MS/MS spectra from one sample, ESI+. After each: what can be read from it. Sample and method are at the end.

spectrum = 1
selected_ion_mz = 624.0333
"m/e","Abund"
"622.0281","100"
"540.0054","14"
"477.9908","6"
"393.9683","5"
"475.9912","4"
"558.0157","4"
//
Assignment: Unknown. RT 3.3 min.

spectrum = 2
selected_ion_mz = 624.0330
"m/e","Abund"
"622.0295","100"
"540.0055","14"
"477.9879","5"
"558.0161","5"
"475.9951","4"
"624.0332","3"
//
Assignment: Unassigned. RT 3.4 min.

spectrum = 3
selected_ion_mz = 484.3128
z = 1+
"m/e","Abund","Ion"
"169.0973","100","C8H13N2O2+"
"282.1799","95","C14H24N3O3+"
"211.1443","85","C11H19N2O2+"
"141.1021","56","C7H13N2O+"
"371.2290","48","C17H31N4O5+"
"183.1482","44","C10H19N2O+"
"157.1326","37","C8H17N2O+"
"203.1384","29","C9H19N2O3+"
"170.1003","22",""
"484.3083","20","C23H42N5O6+ (precursor)"
"395.2592","17",""
"129.1038","17",""
"185.1271","16",""
"283.1830","15",""
"373.2339","12",""
"367.2703","12","C19H35N4O3+"
"372.2316","12",""
"98.0616","11",""
"213.1216","11","C8H15N5O2+•"
"396.2699","10",""
"274.1786","10",""
"254.1863","9","C13H24N3O2+"
"368.2701","8",""
"185.1684","8",""
"110.0725","7",""
"157.0612","7","C6H9N2O3+"
"157.1078","7","C6H13N4O+"
"236.1830","7",""
//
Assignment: Likely formula C23H41N5O6 ([M+H]+, ion C23H42N5O6+). Likely class: Polypeptides. RT 3.7 min.

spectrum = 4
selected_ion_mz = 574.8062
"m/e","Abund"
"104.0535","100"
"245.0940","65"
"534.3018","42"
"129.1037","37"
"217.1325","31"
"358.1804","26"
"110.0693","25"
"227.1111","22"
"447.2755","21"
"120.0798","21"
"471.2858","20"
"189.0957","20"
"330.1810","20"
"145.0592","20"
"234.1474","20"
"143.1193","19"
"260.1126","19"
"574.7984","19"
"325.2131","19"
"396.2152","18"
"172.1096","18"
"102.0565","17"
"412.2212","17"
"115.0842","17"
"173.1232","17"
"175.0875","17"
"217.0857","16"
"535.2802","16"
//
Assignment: No confident match or formula. RT 3.9 min.

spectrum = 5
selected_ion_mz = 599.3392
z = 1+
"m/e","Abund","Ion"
"169.0971","100","C8H13N2O2+"
"371.2282","49",""
"282.1809","33","C14H24N3O3+"
"326.1694","31","C15H24N3O5+"
"141.1019","31","C7H13N2O+"
"201.1221","28",""
"397.2067","25","C18H29N4O6+"
"203.1382","18","C9H19N2O3+"
"229.1177","17","C10H17N2O4+"
"254.1853","10","C13H24N3O2+"
"372.2305","10",""
"170.0998","10",""
"185.1283","9","C9H17N2O2+"
"157.1324","8",""
"283.1842","6",""
"398.2084","6",""
"510.2894","5","C24H40N5O7+ (C3H7NO2 lost)"
"327.1738","5",""
"482.2975","5","C23H40N5O6+"
"274.1752","4","C12H24N3O4+"
"202.1253","3",""
"369.2134","3",""
//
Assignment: Likely formula C27H46N6O9 ([M+H]+, ion C27H47N6O9+). Likely class: Polypeptides. RT 3.9 min.

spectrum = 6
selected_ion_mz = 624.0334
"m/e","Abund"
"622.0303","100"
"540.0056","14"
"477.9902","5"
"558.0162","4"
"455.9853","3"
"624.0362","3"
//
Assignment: Unassigned. RT 4.5 min.

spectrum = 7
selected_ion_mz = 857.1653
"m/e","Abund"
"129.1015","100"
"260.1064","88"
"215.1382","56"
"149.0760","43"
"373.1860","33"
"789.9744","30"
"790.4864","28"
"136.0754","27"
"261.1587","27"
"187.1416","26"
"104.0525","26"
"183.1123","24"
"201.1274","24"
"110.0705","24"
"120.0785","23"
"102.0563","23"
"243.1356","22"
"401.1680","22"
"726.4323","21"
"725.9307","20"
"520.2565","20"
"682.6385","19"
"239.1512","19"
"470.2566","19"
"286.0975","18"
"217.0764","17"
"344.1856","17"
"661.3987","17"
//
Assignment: No annotation. RT 5.5 min.

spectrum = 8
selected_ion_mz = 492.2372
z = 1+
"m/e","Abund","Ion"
"148.0433","100","C5H10NO2S+"
"216.0327","80","C8H10NO4S+"
"234.0431","57","C8H12NO5S+"
"260.1656","45","C16H22NO2+"
"130.0319","35","C5H8NOS+"
"105.0015","27",""
"144.0091","27",""
"131.0155","25","C5H7O2S+"
"417.2040","25","C19H33N2O6S+ (C2H5NO2 lost)"
"129.0672","17",""
"418.2094","17",""
"261.1688","17",""
"113.0058","14","C5H5OS+"
"326.1761","14",""
"196.0403","14",""
"363.1948","14","C16H31N2O5S+"
"214.0522","13","C9H12NO3S+"
"217.0338","13",""
"102.0400","11",""
"158.0270","11","C6H8NO2S+"
"259.0719","11","C13H11N2O4+"
"162.0250","11","C8H6N2S+•"
"116.0141","10",""
"187.0499","10","C10H7N2O2+"
"131.0333","9",""
"217.1253","9","C11H21O2S+"
"305.0865","9",""
"149.0461","9",""
//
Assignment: Likely formula C21H37N3O8S ([M+H]+, ion C21H38N3O8S+). Likely class: Carboxylic acids and derivatives. RT 6.1 min.
Chance of each structure for C21H37N3O8S [M+H]+: CCCCCCCCOC(=O)CCSCC(NC(=O)CCC(N)C(=O)O)C(=O)NCC(=O)O (in silico): 0.11 | CCCCC(CC)COC(=O)CCSCC(NC(=O)CCC(N)C(=O)O)C(=O)NCC(=O)O (in silico): 0.06 | none of these: 0.83

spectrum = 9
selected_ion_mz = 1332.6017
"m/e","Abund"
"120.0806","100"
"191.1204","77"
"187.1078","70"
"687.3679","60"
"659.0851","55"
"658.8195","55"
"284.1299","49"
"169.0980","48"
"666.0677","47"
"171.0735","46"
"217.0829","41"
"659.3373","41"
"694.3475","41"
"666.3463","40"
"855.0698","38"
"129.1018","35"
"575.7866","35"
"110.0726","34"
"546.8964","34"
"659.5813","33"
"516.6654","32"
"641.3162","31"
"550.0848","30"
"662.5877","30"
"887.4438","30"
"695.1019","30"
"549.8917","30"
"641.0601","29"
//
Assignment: No confident match or formula. RT 6.3 min.

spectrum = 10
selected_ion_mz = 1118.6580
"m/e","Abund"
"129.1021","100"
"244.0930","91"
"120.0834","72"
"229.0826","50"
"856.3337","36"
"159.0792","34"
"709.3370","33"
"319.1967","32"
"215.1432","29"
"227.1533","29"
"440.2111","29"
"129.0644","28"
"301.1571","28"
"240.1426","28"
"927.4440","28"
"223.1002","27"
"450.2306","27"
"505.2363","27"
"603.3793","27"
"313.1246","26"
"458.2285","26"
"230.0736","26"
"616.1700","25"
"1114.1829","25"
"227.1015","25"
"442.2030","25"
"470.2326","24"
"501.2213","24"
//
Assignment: Not annotated. RT 7.4 min.

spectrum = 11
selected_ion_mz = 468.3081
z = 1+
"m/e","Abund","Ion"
"184.0735","100","C5H15NO4P+"
"104.1068","19","C5H14NO+"
"124.9998","11","C2H6O4P+"
"468.3065","10","C22H47NO7P+ (precursor)"
"185.0771","10",""
"285.2421","6","C17H33O3+"
"450.2972","5","C22H45NO6P+ (H2O lost)"
"166.0622","4","C5H13NO3P+"
//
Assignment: Level 3: LPC 14:0 | C22H46NO7P | [M+H]+. RT 7.9 min.

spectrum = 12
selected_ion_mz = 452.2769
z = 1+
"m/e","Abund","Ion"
"311.2564","100","C19H35O3+"
"312.2579","39",""
"280.2610","20",""
"155.0098","18","C3H8O5P+"
"184.0695","14",""
"123.1140","12",""
"237.2175","12",""
"95.0838","12",""
"104.1088","12",""
"111.1212","10",""
"309.2505","9",""
"323.2206","9","C19H31O4+"
"292.9006","9",""
"349.0773","9",""
"326.0659","8",""
"360.2498","8",""
"167.1511","8",""
"320.1631","8","C14H27NO5P+"
"89.0427","8",""
"105.1081","8",""
"219.9344","8",""
"322.0033","8",""
"135.1255","7",""
"288.0434","7",""
"111.0561","7",""
"166.9288","7",""
"263.1996","7",""
"331.1057","7",""
//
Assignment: The ion is C21H43NO7P+. Likely class: Glycerophospholipids. RT 8.1 min.

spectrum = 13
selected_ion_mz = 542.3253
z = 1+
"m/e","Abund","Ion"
"184.0714","100",""
"542.3235","30","C28H49NO7P+ (precursor)"
"104.1079","16","C5H14NO+"
"481.2373","14",""
"335.2567","13","C21H35O3+"
"125.0031","13",""
"185.0734","10",""
"370.4068","7",""
"166.0667","7",""
"524.2862","7",""
"413.5035","6",""
"507.5102","6",""
"510.2893","6",""
"524.3173","6",""
"134.9320","6",""
"409.0641","6",""
"459.8207","6",""
"154.0974","5",""
"423.0813","5",""
"130.0640","5","C9H8N+"
"154.9435","5",""
"310.0565","5",""
"424.8146","5",""
"540.2724","5",""
"263.0063","5",""
"322.9366","5",""
"357.2498","5",""
"468.9989","5",""
//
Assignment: LPC 20:5, C28H48NO7P, [M+H]+; lysophosphatidylcholine by its class-specific fragments. Double-bond position and branching are not determined. RT 8.2 min.

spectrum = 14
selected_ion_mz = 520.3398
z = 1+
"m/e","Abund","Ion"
"184.0736","100","C5H15NO4P+"
"520.3392","16","C26H51NO7P+ (precursor)"
"104.1071","16","C5H14NO+"
"125.0000","6","C2H6O4P+"
"185.0762","5",""
"502.3267","5","C26H49NO6P+ (H2O lost)"
//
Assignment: LPC 18:2, C26H50NO7P, [M+H]+; lysophosphatidylcholine by its class-specific fragments. RT 8.4 min.

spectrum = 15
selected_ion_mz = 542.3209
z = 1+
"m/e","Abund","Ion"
"483.2474","100","C23H41NaO7P+ (C3H9N lost)"
"484.2505","32",""
"184.0727","27",""
"104.1076","26","C5H14NO+"
"146.9813","24","C2H5NaO4P+"
"542.3194","15","C26H50NNaO7P+ (precursor)"
"337.2723","15",""
"485.2561","6",""
"338.2771","4",""
"439.2240","3",""
//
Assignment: Likely formula C26H50NO7P ([M+Na]+, ion C26H50NNaO7P+). Likely class: Glycerophospholipids. RT 8.5 min.

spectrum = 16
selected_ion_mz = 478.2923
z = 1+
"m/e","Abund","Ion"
"337.2729","100","C21H37O3+"
"338.2763","37",""
"306.2785","30","C20H36NO+"
"313.2736","14","C19H37O3+"
"184.0741","12","C5H15NO4P+"
"263.2365","12","C18H31O+"
"121.1029","10",""
"149.1311","10",""
"107.0848","9","C8H11+"
"109.0994","8",""
"163.1464","6",""
"216.0624","6","C5H15NO6P+"
"433.2326","6","C21H38O7P+ (C2H7N lost)"
"245.2202","6",""
"155.0114","6",""
"173.0225","6",""
"175.1472","5","C13H19+"
"307.2816","5",""
"339.2720","5",""
"164.0049","5",""
"124.0139","5",""
"124.9993","4","C2H6O4P+"
"105.0666","4",""
"314.2760","4",""
"315.2751","4",""
"476.2692","4",""
"186.0782","4",""
"193.1651","4",""
//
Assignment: The ion is C23H45NO7P+. Likely class: Glycerophospholipids. RT 8.5 min.

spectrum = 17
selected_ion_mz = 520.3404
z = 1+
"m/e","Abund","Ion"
"184.0733","100","C5H15NO4P+"
"104.1072","17","C5H14NO+"
"520.3386","14","C26H51NO7P+ (precursor)"
"124.9998","7","C2H6O4P+"
"185.0759","6",""
"502.3270","4","C26H49NO6P+ (H2O lost)"
//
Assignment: Level 3: LPC 18:2 | C26H50NO7P | [M+H]+. The chain is known only by its carbons and double bonds. RT 8.5 min.

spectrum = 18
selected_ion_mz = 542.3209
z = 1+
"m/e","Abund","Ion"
"483.2466","100","C23H41NaO7P+ (C3H9N lost)"
"484.2497","28",""
"104.1072","25","C5H14NO+"
"146.9810","20","C2H5NaO4P+"
"542.3199","19","C26H50NNaO7P+ (precursor)"
"184.0721","19",""
"337.2725","11",""
"485.2508","6",""
"338.2760","5",""
"439.2218","3",""
//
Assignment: Likely formula C26H50NO7P ([M+Na]+, ion C26H50NNaO7P+). Likely class: Glycerophospholipids. RT 8.5 min.

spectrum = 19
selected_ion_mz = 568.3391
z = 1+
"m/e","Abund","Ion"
"184.0733","100","C5H15NO4P+"
"104.1071","21","C5H14NO+"
"568.3405","16","C30H51NO7P+ (precursor)"
"125.0000","10","C2H6O4P+"
"507.2461","10",""
"550.3245","7",""
"185.0764","7",""
"508.2505","4",""
//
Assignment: Level 3: LPC 22:6 | C30H50NO7P | [M+H]+. The chain is known only by its carbons and double bonds. RT 8.6 min.

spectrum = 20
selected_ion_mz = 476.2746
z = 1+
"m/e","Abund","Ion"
"433.2311","100","C19H39NaO7P+ (C2H5N lost)"
"313.2722","37","C19H37O3+"
"195.0021","25","C3H9NaO6P+"
"434.2333","21",""
"415.2213","20","C19H37NaO6P+ (C2H7NO lost)"
"314.2700","12",""
"353.2647","11","C19H38NaO4+"
"476.2740","11","C21H44NNaO7P+ (precursor)"
"435.2358","8",""
"449.1934","8",""
"337.2698","8",""
"431.1872","7",""
"120.9653","6",""
"450.1970","5",""
"176.9933","5",""
"154.9412","4",""
"145.9996","4","C4H5NO3P+"
"290.9356","4",""
"216.9863","4",""
"416.2184","4",""
"444.2998","4",""
"239.2326","3",""
"336.2538","3",""
"136.9380","3",""
//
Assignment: C21H44NO7P, [M+Na]+: LPE 16:0 or an isomer (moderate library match). RT 8.6 min.

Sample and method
Sample origin: Mus musculus
Instrument: maXis
Study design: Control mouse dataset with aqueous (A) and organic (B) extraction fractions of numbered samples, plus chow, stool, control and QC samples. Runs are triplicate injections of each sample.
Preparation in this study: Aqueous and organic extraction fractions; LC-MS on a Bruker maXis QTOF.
Extract: aqueous
Dataset: Mouse dataset
Keywords: Mouse
MassIVE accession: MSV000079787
